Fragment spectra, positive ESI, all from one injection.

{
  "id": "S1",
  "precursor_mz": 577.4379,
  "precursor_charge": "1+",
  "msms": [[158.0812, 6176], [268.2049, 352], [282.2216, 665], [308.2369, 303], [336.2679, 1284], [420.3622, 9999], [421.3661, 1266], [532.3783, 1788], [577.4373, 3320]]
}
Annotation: Unknown. Eluted at 322 s.

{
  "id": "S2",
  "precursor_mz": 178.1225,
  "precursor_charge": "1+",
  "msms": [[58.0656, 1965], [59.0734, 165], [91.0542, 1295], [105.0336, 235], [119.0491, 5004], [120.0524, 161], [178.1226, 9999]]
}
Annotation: The ion is C11H16NO+. Likely class: Benzene and substituted derivatives. Eluted at 325 s.
Chance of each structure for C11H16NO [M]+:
- (3-formylphenyl)methyl-trimethylazanium, C[N+](C)(C)Cc1cccc(C=O)c1, p=0.31
- (2-formylphenyl)methyl-trimethylazanium, C[N+](C)(C)Cc1ccccc1C=O, p=0.27
- trimethyl(phenacyl)azanium, C[N+](C)(C)CC(=O)c1ccccc1, p=0.16
- (4-formylphenyl)methyl-trimethylazanium, C[N+](C)(C)Cc1ccc(C=O)cc1, p=0.04
- not listed, p=0.22
Peaks:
- m/z 58.0656 C3H8N+
- m/z 91.0542 C7H7+ (C4H9NO lost)
- m/z 105.0336 C7H5O+ (C4H11N lost)
- m/z 119.0491 C8H7O+ (C3H9N lost)
- m/z 178.1226 C11H16NO+ precursor

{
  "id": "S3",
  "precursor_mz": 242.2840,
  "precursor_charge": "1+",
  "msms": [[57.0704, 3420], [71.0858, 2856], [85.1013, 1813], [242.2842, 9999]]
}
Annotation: The ion is C16H36N+. Eluted at 327 s.
Peaks:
- m/z 57.0704 C4H9+
- m/z 71.0858 C5H11+
- m/z 85.1013 C6H13+
- m/z 242.2842 C16H36N+ precursor

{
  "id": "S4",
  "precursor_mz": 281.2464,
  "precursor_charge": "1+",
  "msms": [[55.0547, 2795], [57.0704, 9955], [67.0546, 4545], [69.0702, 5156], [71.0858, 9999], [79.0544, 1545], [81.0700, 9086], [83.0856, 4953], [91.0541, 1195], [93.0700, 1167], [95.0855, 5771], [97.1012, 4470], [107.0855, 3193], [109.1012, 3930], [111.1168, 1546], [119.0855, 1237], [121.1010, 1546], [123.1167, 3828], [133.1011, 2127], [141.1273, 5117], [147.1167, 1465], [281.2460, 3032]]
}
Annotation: The ion is C18H33O2+. Likely class: Fatty Acyls. Eluted at 329 s.
Peaks:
- m/z 55.0547 C4H7+
- m/z 57.0704 C4H9+
- m/z 67.0546 C5H7+
- m/z 69.0702 C5H9+
- m/z 71.0858 C5H11+
- m/z 79.0544 C6H7+
- m/z 81.0700 C6H9+
- m/z 83.0856 C6H11+
- m/z 91.0541 C7H7+
- m/z 93.0700 C7H9+
- m/z 95.0855 C7H11+
- m/z 97.1012 C7H13+
- m/z 107.0855 C8H11+
- m/z 109.1012 C8H13+
- m/z 111.1168 C8H15+
- m/z 119.0855 C9H11+
- m/z 121.1010 C9H13+
- m/z 123.1167 C9H15+
- m/z 133.1011 C10H13+
- m/z 141.1273 C9H17O+
- m/z 147.1167 C11H15+
- m/z 281.2460 C18H33O2+ precursor

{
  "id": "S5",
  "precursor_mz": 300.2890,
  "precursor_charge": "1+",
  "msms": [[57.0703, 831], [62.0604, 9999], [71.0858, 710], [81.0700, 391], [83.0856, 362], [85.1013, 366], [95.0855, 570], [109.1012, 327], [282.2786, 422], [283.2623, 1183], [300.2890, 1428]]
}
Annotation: Neutral formula C18H37NO2 ([M+H]+); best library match Palmitoylethanolamide, SMILES C(CCCC)CCCCCCCCCCC(=O)NCCO. Branching and double-bond position are not determined by this spectrum. Eluted at 331 s.
Peaks:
- m/z 57.0703 C4H9+
- m/z 62.0604 C2H8NO+
- m/z 71.0858 C5H11+
- m/z 81.0700 C6H9+
- m/z 83.0856 C6H11+
- m/z 85.1013 C6H13+
- m/z 95.0855 C7H11+
- m/z 109.1012 C8H13+
- m/z 282.2786 C18H36NO+ (H2O lost)
- m/z 283.2623 C18H35O2+ (NH3 lost)
- m/z 300.2890 C18H38NO2+ precursor

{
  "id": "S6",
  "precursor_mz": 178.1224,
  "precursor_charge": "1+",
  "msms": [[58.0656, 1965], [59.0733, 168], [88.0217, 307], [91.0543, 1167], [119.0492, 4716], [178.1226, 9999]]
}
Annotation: The ion is C11H16NO+. Eluted at 336 s.
Chance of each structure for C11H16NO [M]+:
- (3-formylphenyl)methyl-trimethylazanium, C[N+](C)(C)Cc1cccc(C=O)c1, p=0.31
- (2-formylphenyl)methyl-trimethylazanium, C[N+](C)(C)Cc1ccccc1C=O, p=0.27
- trimethyl(phenacyl)azanium, C[N+](C)(C)CC(=O)c1ccccc1, p=0.16
- (4-formylphenyl)methyl-trimethylazanium, C[N+](C)(C)Cc1ccc(C=O)cc1, p=0.04
- not listed, p=0.22
Peaks:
- m/z 58.0656 C3H8N+
- m/z 91.0543 C7H7+ (C4H9NO lost)
- m/z 119.0492 C8H7O+ (C3H9N lost)
- m/z 178.1226 C11H16NO+ precursor

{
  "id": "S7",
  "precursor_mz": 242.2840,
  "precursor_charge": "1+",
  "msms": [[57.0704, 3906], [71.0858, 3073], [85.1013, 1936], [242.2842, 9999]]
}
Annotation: The ion is C16H36N+. Eluted at 338 s.
Peaks:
- m/z 57.0704 C4H9+
- m/z 71.0858 C5H11+
- m/z 85.1013 C6H13+
- m/z 242.2842 C16H36N+ precursor

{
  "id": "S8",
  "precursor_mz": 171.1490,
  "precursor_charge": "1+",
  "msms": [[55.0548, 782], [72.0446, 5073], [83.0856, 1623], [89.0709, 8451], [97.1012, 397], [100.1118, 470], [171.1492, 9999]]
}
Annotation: C9H19N2O+; most likely C9H18N2O as [M+H]+. No structure assigned. Eluted at 340 s.
Chance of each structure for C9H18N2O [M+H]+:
- 3-Cyclohexyl-1,1-dimethylurea, CN(C)C(=O)NC1CCCCC1, p=0.28
- not listed, p=0.72
Peaks:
- m/z 55.0548 C4H7+
- m/z 72.0446 C3H6NO+ (C6H13N lost)
- m/z 83.0856 C6H11+ (C3H8N2O lost)
- m/z 89.0709 C3H9N2O+ (C6H10 lost)
- m/z 97.1012 C7H13+ (C2H6N2O lost)
- m/z 100.1118 C6H14N+ (C3H5NO lost)
- m/z 171.1492 C9H19N2O+ precursor

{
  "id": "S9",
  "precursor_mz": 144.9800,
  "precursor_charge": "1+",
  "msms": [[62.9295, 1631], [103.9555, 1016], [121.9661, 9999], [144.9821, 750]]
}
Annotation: Unassigned. Eluted at 344 s.

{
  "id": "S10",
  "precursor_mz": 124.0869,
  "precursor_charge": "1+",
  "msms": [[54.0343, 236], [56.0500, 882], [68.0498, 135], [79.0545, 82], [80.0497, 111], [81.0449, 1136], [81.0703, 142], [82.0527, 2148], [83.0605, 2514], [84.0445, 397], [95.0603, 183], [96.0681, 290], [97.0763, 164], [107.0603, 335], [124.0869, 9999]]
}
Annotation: The ion is C6H10N3+. Eluted at 346 s.
Peaks:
- m/z 54.0343 C3H4N+ (C3H6N2 lost)
- m/z 56.0500 C3H6N+ (C3H4N2 lost)
- m/z 68.0498 C4H6N+ (C2H4N2 lost)
- m/z 80.0497 C5H6N+ (CH4N2 lost)
- m/z 81.0449 C4H5N2+ (C2H5N lost)
- m/z 83.0605 C4H7N2+ (C2H3N lost)
- m/z 95.0603 C5H7N2+ (CH3N lost)
- m/z 97.0763 C5H9N2+ (HCN lost)
- m/z 107.0603 C6H7N2+ (NH3 lost)
- m/z 124.0869 C6H10N3+ precursor

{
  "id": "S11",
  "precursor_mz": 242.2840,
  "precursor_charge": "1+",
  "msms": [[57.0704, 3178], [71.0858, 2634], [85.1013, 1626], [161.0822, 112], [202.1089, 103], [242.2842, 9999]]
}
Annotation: The ion is C16H36N+. Likely class: Organonitrogen compounds. Eluted at 348 s.
Peaks:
- m/z 57.0704 C4H9+
- m/z 71.0858 C5H11+
- m/z 85.1013 C6H13+
- m/z 242.2842 C16H36N+ precursor

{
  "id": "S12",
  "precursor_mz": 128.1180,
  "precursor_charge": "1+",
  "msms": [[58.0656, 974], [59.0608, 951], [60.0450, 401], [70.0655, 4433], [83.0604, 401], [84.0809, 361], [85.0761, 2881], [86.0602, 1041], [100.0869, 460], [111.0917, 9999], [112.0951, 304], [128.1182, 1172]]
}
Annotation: The ion is C6H14N3+. Eluted at 350 s.
Chance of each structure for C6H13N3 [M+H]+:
- 2-(2-methyl-4,5-dihydroimidazol-1-yl)ethanamine, CC1=NCCN1CCN, p=0.10
- not listed, p=0.90
Peaks:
- m/z 58.0656 C3H8N+ (C3H6N2 lost)
- m/z 59.0608 C2H7N2+ (C4H7N lost)
- m/z 70.0655 C4H8N+ (C2H6N2 lost)
- m/z 83.0604 C4H7N2+ (C2H7N lost)
- m/z 85.0761 C4H9N2+ (C2H5N lost)
- m/z 100.0869 C4H10N3+ (C2H4 lost)
- m/z 111.0917 C6H11N2+ (NH3 lost)
- m/z 128.1182 C6H14N3+ precursor

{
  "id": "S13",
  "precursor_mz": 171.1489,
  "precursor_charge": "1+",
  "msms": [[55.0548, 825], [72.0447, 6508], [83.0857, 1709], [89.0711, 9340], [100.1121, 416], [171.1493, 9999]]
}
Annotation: C9H19N2O+; most likely C9H18N2O as [M+H]+. No structure assigned. Eluted at 351 s.
Chance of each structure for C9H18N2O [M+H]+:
- 3-Cyclohexyl-1,1-dimethylurea, CN(C)C(=O)NC1CCCCC1, p=0.28
- not listed, p=0.72
Peaks:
- m/z 55.0548 C4H7+
- m/z 72.0447 C3H6NO+ (C6H13N lost)
- m/z 83.0857 C6H11+ (C3H8N2O lost)
- m/z 89.0711 C3H9N2O+ (C6H10 lost)
- m/z 100.1121 C6H14N+ (C3H5NO lost)
- m/z 171.1493 C9H19N2O+ precursor

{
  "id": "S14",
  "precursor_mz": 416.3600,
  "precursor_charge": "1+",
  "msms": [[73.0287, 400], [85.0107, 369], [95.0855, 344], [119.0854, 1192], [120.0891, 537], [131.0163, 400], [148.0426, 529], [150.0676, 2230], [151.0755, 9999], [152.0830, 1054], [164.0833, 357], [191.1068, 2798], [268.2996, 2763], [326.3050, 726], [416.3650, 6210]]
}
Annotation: No confident match or formula. Eluted at 351 s.

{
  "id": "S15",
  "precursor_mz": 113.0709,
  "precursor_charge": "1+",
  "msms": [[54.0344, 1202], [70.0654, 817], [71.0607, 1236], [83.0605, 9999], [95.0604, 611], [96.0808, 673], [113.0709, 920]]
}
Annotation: C5H9N2O+; most likely C5H8N2O as [M+H]+. No structure assigned. Eluted at 355 s.
Peaks:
- m/z 54.0344 C3H4N+ (C2H5NO lost)
- m/z 70.0654 C4H8N+ (HNCO lost)
- m/z 71.0607 C3H7N2+ (C2H2O lost)
- m/z 83.0605 C4H7N2+ (CH2O lost)
- m/z 95.0604 C5H7N2+ (H2O lost)
- m/z 113.0709 C5H9N2O+ precursor

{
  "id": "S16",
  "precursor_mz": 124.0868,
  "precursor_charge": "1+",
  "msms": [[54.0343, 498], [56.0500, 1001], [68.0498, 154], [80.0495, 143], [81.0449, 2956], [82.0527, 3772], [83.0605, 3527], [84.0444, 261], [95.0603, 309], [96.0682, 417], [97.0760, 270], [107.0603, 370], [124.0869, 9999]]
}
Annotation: The ion is C6H10N3+. Eluted at 357 s.
Peaks:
- m/z 54.0343 C3H4N+ (C3H6N2 lost)
- m/z 56.0500 C3H6N+ (C3H4N2 lost)
- m/z 68.0498 C4H6N+ (C2H4N2 lost)
- m/z 81.0449 C4H5N2+ (C2H5N lost)
- m/z 83.0605 C4H7N2+ (C2H3N lost)
- m/z 95.0603 C5H7N2+ (CH3N lost)
- m/z 97.0760 C5H9N2+ (HCN lost)
- m/z 107.0603 C6H7N2+ (NH3 lost)
- m/z 124.0869 C6H10N3+ precursor

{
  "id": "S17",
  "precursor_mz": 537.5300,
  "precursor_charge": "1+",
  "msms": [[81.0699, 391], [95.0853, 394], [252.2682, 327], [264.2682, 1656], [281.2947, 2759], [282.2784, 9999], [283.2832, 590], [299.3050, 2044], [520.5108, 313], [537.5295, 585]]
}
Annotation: No confident match or formula. Eluted at 358 s.

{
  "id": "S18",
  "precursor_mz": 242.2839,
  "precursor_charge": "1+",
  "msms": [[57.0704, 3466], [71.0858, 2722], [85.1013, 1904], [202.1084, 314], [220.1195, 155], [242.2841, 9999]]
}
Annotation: The ion is C16H36N+. Likely class: Organonitrogen compounds. Eluted at 358 s.
Peaks:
- m/z 57.0704 C4H9+
- m/z 71.0858 C5H11+
- m/z 85.1013 C6H13+
- m/z 242.2841 C16H36N+ precursor

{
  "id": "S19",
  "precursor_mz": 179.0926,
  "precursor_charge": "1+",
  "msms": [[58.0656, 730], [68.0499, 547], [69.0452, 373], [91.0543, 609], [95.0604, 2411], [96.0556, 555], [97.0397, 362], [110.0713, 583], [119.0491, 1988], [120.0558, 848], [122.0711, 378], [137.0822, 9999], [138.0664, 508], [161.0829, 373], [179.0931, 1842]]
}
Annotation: The ion is C8H11N4O+. Eluted at 361 s.
Peaks:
- m/z 58.0656 C3H8N+
- m/z 68.0499 C4H6N+
- m/z 95.0604 C5H7N2+ (C3H4N2O lost)
- m/z 96.0556 C4H6N3+ (C4H5NO lost)
- m/z 110.0713 C5H8N3+ (C3H3NO lost)
- m/z 120.0558 C6H6N3+ (C2H5NO lost)
- m/z 137.0822 C6H9N4+ (C2H2O lost)
- m/z 138.0664 C6H8N3O+ (C2H3N lost)
- m/z 179.0931 C8H11N4O+ precursor

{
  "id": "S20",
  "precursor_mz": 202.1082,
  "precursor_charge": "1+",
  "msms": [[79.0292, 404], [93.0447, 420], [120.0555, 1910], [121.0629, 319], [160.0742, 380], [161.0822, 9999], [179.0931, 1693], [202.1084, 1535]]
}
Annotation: The ion is C10H12N5+. Eluted at 362 s.
Peaks:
- m/z 79.0292 C4H3N2+
- m/z 93.0447 C5H5N2+
- m/z 120.0555 C6H6N3+ (C4H6N2 lost)
- m/z 161.0822 C8H9N4+ (C2H3N lost)
- m/z 202.1084 C10H12N5+ precursor

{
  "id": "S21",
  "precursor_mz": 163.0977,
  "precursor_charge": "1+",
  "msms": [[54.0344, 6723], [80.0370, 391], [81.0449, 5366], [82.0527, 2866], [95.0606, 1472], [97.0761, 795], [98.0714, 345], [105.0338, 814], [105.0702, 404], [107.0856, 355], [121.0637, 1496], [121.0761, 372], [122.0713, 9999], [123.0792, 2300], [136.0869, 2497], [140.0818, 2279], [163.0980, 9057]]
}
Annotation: The ion is C8H11N4+. Eluted at 363 s.
Peaks:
- m/z 54.0344 C3H4N+
- m/z 81.0449 C4H5N2+ (C4H6N2 lost)
- m/z 95.0606 C5H7N2+ (C3H4N2 lost)
- m/z 97.0761 C5H9N2+ (C3H2N2 lost)
- m/z 121.0637 C6H7N3+•
- m/z 122.0713 C6H8N3+ (C2H3N lost)
- m/z 123.0792 C6H9N3+•
- m/z 136.0869 C7H10N3+ (HCN lost)
- m/z 163.0980 C8H11N4+ precursor

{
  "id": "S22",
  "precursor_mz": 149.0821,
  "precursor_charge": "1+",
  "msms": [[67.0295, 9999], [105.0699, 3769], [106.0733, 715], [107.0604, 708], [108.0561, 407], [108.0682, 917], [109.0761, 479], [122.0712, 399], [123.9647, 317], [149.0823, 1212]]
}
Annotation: The ion is C7H9N4+. Eluted at 365 s.
Chance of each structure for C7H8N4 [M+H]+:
- (2,6-dimethylpyrimidin-4-yl)cyanamide, Cc1cc(NC#N)nc(C)n1, p=0.44
- (4,6-Dimethylpyrimidin-2-yl)cyanamide, Cc1cc(C)nc(NC#N)n1, p=0.12
- 5,7-dimethyl-[1,2,4]triazolo[1,5-a]pyrimidine, Cc1cc(C)n2ncnc2n1, p=0.09
- not listed, p=0.35
Peaks:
- m/z 67.0295 C3H3N2+ (C4H6N2 lost)
- m/z 107.0604 C6H7N2+ (CH2N2 lost)
- m/z 108.0561 C5H6N3+ (C2H3N lost)
- m/z 109.0761 C6H9N2+ (CN2 lost)
- m/z 149.0823 C7H9N4+ precursor

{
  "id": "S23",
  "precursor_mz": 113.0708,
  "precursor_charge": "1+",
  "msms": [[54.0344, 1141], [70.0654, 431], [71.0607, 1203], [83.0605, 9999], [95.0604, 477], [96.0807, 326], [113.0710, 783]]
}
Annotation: The ion is C5H9N2O+. Eluted at 365 s.
Chance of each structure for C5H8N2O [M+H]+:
- 2H-pyrimidin-1-ylmethanol, OCN1C=CC=NC1, p=0.24
- N#CCCN1COC1 (in silico), p=0.03
- not listed, p=0.73
Peaks:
- m/z 54.0344 C3H4N+ (C2H5NO lost)
- m/z 70.0654 C4H8N+ (HNCO lost)
- m/z 71.0607 C3H7N2+ (C2H2O lost)
- m/z 83.0605 C4H7N2+ (CH2O lost)
- m/z 95.0604 C5H7N2+ (H2O lost)
- m/z 113.0710 C5H9N2O+ precursor

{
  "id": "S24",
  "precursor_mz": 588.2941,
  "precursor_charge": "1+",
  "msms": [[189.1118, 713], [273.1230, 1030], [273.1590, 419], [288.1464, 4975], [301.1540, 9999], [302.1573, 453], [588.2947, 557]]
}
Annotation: No confident match or formula. Eluted at 366 s.

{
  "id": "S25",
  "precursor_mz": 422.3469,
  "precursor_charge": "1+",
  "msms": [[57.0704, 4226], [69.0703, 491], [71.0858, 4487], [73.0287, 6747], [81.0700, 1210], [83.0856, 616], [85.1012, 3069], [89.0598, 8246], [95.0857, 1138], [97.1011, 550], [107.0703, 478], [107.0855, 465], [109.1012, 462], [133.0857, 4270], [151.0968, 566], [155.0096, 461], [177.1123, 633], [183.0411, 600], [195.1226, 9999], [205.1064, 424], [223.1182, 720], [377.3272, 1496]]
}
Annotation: C22H48NO6+; most likely C22H44O6 as [M+NH4]+. No structure assigned. Likely class: Carboxylic acids and derivatives. Eluted at 367 s.
Chance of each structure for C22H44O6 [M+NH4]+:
- CCCCCCCCCCCCCOCCOCCOCCOCCOC=O (in silico), p=0.20
- not listed, p=0.80
Peaks:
- m/z 57.0704 C4H9+
- m/z 69.0703 C5H9+
- m/z 71.0858 C5H11+
- m/z 73.0287 C3H5O2+
- m/z 81.0700 C6H9+
- m/z 83.0856 C6H11+
- m/z 85.1012 C6H13+
- m/z 95.0857 C7H11+
- m/z 97.1011 C7H13+
- m/z 107.0703 C4H11O3+
- m/z 107.0855 C8H11+
- m/z 109.1012 C8H13+
- m/z 151.0968 C6H15O4+
- m/z 195.1226 C8H19O5+
- m/z 205.1064 C9H17O5+
- m/z 223.1182 C9H19O6+
- m/z 377.3272 C21H45O5+ (CH3NO lost)

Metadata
Organism: Homo sapiens
Instrument: Q Exactive
Extract: ethanol-water (9:1)
Material: feces
Clinical group: healthy
Method: C18 positive ESI, Q Exactive
Data set: Amerindians UrbanizationGradient
Tags: feces, urine, skin, urban
Accession: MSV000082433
